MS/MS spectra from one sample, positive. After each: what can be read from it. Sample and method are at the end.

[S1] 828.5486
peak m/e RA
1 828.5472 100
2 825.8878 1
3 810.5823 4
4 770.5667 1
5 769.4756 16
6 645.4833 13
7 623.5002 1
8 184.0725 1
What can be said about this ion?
C46H80NNaO8P+; most likely C46H80NO8P as [M+Na]+. No structure assigned. Likely class: Glycerophospholipids. Estimated probability 0.92. Retention 370 s.

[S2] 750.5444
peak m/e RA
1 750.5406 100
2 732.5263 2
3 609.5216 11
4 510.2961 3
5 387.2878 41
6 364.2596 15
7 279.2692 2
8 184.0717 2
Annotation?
C43H77NO7P+; most likely C43H76NO7P as [M+H]+. No structure assigned. Likely class: Glycerophospholipids. Estimated probability 0.98. Retention 422 s.

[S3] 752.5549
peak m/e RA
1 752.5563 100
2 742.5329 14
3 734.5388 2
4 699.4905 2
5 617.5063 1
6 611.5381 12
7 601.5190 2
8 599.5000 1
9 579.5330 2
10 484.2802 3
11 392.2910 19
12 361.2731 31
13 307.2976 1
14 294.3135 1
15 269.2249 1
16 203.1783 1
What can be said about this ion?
[M+H]+ of PE O-38:5, C43H78NO7P. Estimated probability 0.96. Retention 442 s.

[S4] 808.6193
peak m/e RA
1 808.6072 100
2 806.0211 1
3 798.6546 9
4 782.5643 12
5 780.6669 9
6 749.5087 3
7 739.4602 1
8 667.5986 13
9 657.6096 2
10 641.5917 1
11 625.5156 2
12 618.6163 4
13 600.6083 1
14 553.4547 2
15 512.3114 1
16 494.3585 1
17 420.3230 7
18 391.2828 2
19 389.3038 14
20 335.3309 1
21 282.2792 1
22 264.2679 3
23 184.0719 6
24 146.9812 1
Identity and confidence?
The ion is C47H87NO7P+. Likely class: Glycerophospholipids. Estimated probability 0.91. Retention 494 s.

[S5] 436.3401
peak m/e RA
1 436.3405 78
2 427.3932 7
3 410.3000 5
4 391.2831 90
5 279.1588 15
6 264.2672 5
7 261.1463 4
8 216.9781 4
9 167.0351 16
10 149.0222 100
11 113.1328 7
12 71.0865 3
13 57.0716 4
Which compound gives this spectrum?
Fragment formulas: 391.2831 C24H39O4+, 279.1588 C16H23O4+, 264.2672 C18H34N+, 149.0222 C8H5O3+, 113.1328 C8H17+. C26H46NO4+; most likely C26H42O4 as [M+NH4]+. No structure assigned. Likely class: Benzene and substituted derivatives. Estimated probability 0.94. Retention 501 s.

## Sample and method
Organism: Mus musculus
Study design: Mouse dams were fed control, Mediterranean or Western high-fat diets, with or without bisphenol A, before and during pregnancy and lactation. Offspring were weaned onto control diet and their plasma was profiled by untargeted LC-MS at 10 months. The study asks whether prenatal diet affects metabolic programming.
Preparation in this study: Plasma from 10-month-old offspring analysed by untargeted QTOF LC-MS; pooled plasma, experiment pool and lipid standard runs included.
Sample: time: 10 months; material: plasma; treatment: maternal control diet plus BPA
Study: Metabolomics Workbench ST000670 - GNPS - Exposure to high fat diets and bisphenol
